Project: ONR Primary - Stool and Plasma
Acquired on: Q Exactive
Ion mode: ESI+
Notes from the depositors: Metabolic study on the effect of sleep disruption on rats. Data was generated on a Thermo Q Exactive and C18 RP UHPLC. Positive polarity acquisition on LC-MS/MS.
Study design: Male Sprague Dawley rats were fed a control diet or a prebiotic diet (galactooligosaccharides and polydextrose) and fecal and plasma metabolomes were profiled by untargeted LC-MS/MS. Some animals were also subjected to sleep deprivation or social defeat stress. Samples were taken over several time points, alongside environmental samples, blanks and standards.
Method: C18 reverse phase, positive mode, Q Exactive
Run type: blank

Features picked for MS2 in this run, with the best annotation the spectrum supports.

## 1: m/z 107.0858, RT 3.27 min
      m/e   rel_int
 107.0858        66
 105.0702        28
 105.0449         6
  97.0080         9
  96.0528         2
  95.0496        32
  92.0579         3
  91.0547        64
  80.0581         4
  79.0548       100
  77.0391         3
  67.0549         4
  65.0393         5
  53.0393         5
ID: Ion formula C8H11+; adduct and structure open. (p = 1.00).
Chance of each structure for C8H12O [M+H-H2O]+: 2,5-dimethylcyclohexa-2,4-dien-1-ol, CC1=CC=C(C)C(O)C1 7%; 1,5-dimethylcyclohexa-2,4-dien-1-ol, CC1=CC=CC(C)(O)C1 6%; 1,4-dimethylcyclohexa-2,4-dien-1-ol, CC1=CCC(C)(O)C=C1 5%; something else 82%
Peak assignments: 107.0858 = precursor; 91.0547 = C7H7+; 79.0548 = C6H7+; 65.0393 = C5H5+; 53.0393 = C4H5+

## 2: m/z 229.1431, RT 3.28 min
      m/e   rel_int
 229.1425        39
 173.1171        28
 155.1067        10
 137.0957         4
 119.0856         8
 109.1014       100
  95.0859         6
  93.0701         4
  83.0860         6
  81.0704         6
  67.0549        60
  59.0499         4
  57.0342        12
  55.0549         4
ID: Likely formula C12H20O4 ([M+H]+, ion C12H21O4+). (p = 0.96).
Peak assignments: 229.1425 = precursor; 173.1171 = C9H17O3+; 155.1067 = C9H15O2+; 137.0957 = C9H13O+; 119.0856 = C9H11+; 109.1014 = C8H13+; 95.0859 = C7H11+; 83.0860 = C6H11+; 81.0704 = C6H9+; 67.0549 = C5H7+; 59.0499 = C3H7O+; 57.0342 = C3H5O+

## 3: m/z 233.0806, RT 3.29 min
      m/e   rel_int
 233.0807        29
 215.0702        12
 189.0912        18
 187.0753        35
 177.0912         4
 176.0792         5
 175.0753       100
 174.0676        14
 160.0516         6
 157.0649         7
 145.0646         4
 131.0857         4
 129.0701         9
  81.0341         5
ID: Likely formula C13H12O4 ([M+H]+, ion C13H13O4+). (p = 0.92).
Peak assignments: 233.0807 = precursor; 215.0702 = C13H11O3+; 189.0912 = C12H13O2+; 187.0753 = C12H11O2+; 175.0753 = C11H11O2+; 174.0676 = C11H10O2+•; 157.0649 = C11H9O+; 129.0701 = C10H9+; 81.0341 = C5H5O+

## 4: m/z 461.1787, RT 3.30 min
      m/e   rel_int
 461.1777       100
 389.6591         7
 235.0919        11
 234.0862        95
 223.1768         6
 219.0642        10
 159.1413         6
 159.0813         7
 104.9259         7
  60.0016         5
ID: Unassigned.

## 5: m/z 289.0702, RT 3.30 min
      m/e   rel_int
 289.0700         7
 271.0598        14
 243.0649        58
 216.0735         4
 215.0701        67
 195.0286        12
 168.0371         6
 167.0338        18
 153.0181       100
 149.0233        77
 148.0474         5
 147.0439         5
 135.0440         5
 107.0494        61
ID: Level 2: Dihydrokaempferol | C15H12O6 | [M+H]+ | O=C1c2c(O)cc(O)cc2OC(c2ccc(O)cc2)C1O. Class: Flavonoids.
Peak assignments: 289.0700 = precursor; 271.0598 = C15H11O5+; 243.0649 = C14H11O4+; 215.0701 = C13H11O3+; 195.0286 = C9H7O5+ from *C1Oc2cc(O)cc(O)c2C(=O)C1O; 167.0338 = C8H7O4+; 153.0181 = C7H5O4+; 149.0233 = C8H5O3+; 147.0439 = C9H7O2+; 135.0440 = C8H7O2+; 107.0494 = C7H7O+

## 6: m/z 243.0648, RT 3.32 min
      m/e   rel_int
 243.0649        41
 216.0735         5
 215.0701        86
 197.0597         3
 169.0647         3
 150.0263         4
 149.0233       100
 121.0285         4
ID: Ion formula C14H11O4+; adduct and structure open. (p = 1.00).
Peak assignments: 243.0649 = precursor; 215.0701 = C13H11O3+; 149.0233 = C8H5O3+

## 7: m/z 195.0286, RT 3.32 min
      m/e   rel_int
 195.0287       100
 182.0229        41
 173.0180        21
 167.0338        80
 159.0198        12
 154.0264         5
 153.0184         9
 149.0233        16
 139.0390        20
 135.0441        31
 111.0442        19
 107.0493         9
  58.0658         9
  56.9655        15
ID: Ion formula C9H7O5+; adduct and structure open. (p = 0.98).
Peak assignments: 195.0287 = precursor; 167.0338 = C8H7O4+; 153.0184 = C7H5O4+; 149.0233 = C8H5O3+; 139.0390 = C7H7O3+; 111.0442 = C6H7O2+; 107.0493 = C7H7O+

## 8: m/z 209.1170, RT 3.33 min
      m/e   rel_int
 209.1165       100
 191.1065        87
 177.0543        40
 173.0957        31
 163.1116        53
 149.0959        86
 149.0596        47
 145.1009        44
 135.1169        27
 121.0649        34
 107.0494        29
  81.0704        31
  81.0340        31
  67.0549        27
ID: Ion formula C12H17O3+; adduct and structure open. (p = 0.99).
Peak assignments: 209.1165 = precursor; 191.1065 = C12H15O2+; 173.0957 = C12H13O+; 163.1116 = C11H15O+; 149.0959 = C10H13O+; 149.0596 = C9H9O2+; 145.1009 = C11H13+; 135.1169 = C10H15+; 121.0649 = C8H9O+; 107.0494 = C7H7O+; 81.0704 = C6H9+; 81.0340 = C5H5O+; 67.0549 = C5H7+

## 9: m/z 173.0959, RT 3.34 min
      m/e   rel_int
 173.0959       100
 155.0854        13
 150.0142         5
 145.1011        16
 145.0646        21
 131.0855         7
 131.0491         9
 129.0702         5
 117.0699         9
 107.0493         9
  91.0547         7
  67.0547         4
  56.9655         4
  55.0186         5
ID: Ion formula C12H13O+; adduct and structure open. (p = 1.00) Co-elutes with 8, which gives this ion as a fragment: possibly formed in the source.
Peak assignments: 173.0959 = precursor; 155.0854 = C12H11+; 145.1011 = C11H13+; 145.0646 = C10H9O+; 131.0855 = C10H11+; 131.0491 = C9H7O+; 129.0702 = C10H9+; 117.0699 = C9H9+; 107.0493 = C7H7O+; 91.0547 = C7H7+; 67.0547 = C5H7+; 55.0186 = C3H3O+

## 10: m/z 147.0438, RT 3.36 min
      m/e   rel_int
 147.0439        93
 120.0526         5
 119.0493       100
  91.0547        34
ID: Ion formula C9H7O2+; adduct and structure open. (p = 1.00).
Peak assignments: 147.0439 = precursor; 119.0493 = C8H7O+; 91.0547 = C7H7+

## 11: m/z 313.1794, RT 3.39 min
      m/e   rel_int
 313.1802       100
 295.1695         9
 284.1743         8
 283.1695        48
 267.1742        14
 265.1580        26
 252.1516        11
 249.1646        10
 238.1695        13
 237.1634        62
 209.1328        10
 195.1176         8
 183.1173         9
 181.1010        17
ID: Ion formula C20H25O3+; adduct and structure open. (p = 0.99).
Peak assignments: 313.1802 = precursor; 295.1695 = C20H23O2+; 283.1695 = C19H23O2+; 267.1742 = C19H23O+; 252.1516 = C18H20O+•; 249.1646 = C19H21+; 237.1634 = C18H21+; 209.1328 = C16H17+; 195.1176 = C15H15+; 183.1173 = C14H15+; 181.1010 = C14H13+

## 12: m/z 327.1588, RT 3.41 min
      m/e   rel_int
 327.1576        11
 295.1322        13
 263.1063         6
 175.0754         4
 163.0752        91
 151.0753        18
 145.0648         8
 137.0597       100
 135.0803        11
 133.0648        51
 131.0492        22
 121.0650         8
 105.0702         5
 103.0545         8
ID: Ion formula C20H23O4+; adduct and structure open. (p = 1.00).
Chance of each structure: Secoisolariciresinol, COc1cc(CC(CO)C(CO)Cc2ccc(O)c(OC)c2)ccc1O as [M+H-2H2O]+ 30%; COc1ccc2c(c1)CC(C1COc3ccc(OC)cc3C1)CO2 as [M+H]+ 3%; something else 67%
Peak assignments: 327.1576 = precursor; 175.0754 = C11H11O2+; 163.0752 = C10H11O2+; 151.0753 = C9H11O2+; 145.0648 = C10H9O+; 137.0597 = C8H9O2+; 135.0803 = C9H11O+; 133.0648 = C9H9O+; 131.0492 = C9H7O+; 121.0650 = C8H9O+; 105.0702 = C8H9+; 103.0545 = C8H7+

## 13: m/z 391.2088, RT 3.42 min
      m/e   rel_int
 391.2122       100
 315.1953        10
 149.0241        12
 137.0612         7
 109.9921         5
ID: Ion formula C20H32NaO6+; adduct and structure open. (p = 0.96).
Peak assignments: 391.2122 = precursor; 315.1953 = C20H27O3+; 149.0241 = C8H5O3+

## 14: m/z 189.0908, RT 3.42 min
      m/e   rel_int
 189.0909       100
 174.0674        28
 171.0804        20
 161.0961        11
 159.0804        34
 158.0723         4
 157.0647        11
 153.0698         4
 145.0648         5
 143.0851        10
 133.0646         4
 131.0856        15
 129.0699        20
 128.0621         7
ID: Ion formula C12H13O2+; adduct and structure open. (p = 1.00).
Peak assignments: 189.0909 = precursor; 174.0674 = C11H10O2+•; 171.0804 = C12H11O+; 161.0961 = C11H13O+; 159.0804 = C11H11O+; 158.0723 = C11H10O+•; 157.0647 = C11H9O+; 153.0698 = C12H9+; 145.0648 = C10H9O+; 143.0851 = C11H11+; 133.0646 = C9H9O+; 131.0856 = C10H11+; 129.0699 = C10H9+; 128.0621 = C10H8+•

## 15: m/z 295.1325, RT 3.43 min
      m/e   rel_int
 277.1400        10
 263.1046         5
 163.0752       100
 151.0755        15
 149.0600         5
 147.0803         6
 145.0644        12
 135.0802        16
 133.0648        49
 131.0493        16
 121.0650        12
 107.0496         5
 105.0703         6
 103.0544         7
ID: Ion formula C19H19O3+; adduct and structure open. (p = 0.99).
Peak assignments: 163.0752 = C10H11O2+; 151.0755 = C9H11O2+; 149.0600 = C9H9O2+; 147.0803 = C10H11O+; 145.0644 = C10H9O+; 135.0802 = C9H11O+; 133.0648 = C9H9O+; 131.0493 = C9H7O+; 121.0650 = C8H9O+; 107.0496 = C7H7O+; 105.0703 = C8H9+; 103.0544 = C8H7+

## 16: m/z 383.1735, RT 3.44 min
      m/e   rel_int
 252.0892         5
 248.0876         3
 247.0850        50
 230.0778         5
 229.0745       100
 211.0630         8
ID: Unassigned.

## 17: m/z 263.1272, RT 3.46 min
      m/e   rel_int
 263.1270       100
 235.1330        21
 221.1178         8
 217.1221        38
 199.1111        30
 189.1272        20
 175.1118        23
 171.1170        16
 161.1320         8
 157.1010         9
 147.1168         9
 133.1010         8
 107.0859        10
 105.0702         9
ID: Ion formula C15H19O4+; adduct and structure open. (p = 1.00).
Peak assignments: 263.1270 = precursor; 235.1330 = C14H19O3+; 221.1178 = C13H17O3+; 217.1221 = C14H17O2+; 189.1272 = C13H17O+; 175.1118 = C12H15O+; 171.1170 = C13H15+; 161.1320 = C12H17+; 157.1010 = C12H13+; 147.1168 = C11H15+; 133.1010 = C10H13+; 107.0859 = C8H11+; 105.0702 = C8H9+

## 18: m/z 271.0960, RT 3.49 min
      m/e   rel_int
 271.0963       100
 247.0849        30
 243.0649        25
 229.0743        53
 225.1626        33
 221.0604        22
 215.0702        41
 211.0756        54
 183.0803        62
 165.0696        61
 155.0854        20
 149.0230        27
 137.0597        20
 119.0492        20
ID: Ion formula C16H15O4+; adduct and structure open. (p = 0.98).
Peak assignments: 271.0963 = precursor; 243.0649 = C14H11O4+; 221.0604 = C15H9O2+; 215.0702 = C13H11O3+; 211.0756 = C14H11O2+; 183.0803 = C13H11O+; 165.0696 = C13H9+; 155.0854 = C12H11+; 149.0230 = C8H5O3+; 137.0597 = C8H9O2+; 119.0492 = C8H7O+

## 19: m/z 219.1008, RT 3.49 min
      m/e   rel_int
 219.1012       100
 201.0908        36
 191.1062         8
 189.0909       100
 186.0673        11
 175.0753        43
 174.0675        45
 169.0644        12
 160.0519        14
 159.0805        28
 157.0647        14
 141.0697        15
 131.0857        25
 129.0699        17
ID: Ion formula C13H15O3+; adduct and structure open. (p = 1.00).
Peak assignments: 219.1012 = precursor; 201.0908 = C13H13O2+; 191.1062 = C12H15O2+; 189.0909 = C12H13O2+; 186.0673 = C12H10O2+•; 175.0753 = C11H11O2+; 174.0675 = C11H10O2+•; 169.0644 = C12H9O+; 160.0519 = C10H8O2+•; 159.0805 = C11H11O+; 157.0647 = C11H9O+; 141.0697 = C11H9+; 131.0857 = C10H11+; 129.0699 = C10H9+

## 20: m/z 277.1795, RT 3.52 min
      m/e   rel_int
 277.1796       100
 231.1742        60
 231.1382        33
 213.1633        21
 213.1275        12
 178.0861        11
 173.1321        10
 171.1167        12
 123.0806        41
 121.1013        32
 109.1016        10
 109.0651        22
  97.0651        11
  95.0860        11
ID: Likely formula C17H24O3 ([M+H]+, ion C17H25O3+). (p = 0.94).
Chance of each structure for C17H24O3 [M+H]+: 13-Keto-8(14)-Podocarpen-18-oic acid, CC1(C(=O)O)CCCC2(C)C3CCC(=O)C=C3CCC12 35%; CC1(C(=O)O)CCC2C(CCC3=CC(=O)CCC32C)C1 4%; CC(C)=C1CC(C)(C(=O)O)C23CCCC12CC(=O)CC3 3%; something else 58%
Peak assignments: 277.1796 = precursor; 231.1742 = C16H23O+; 231.1382 = C15H19O2+; 213.1275 = C15H17O+; 173.1321 = C13H17+; 171.1167 = C13H15+; 123.0806 = C8H11O+; 121.1013 = C9H13+; 109.1016 = C8H13+; 109.0651 = C7H9O+; 97.0651 = C6H9O+; 95.0860 = C7H11+
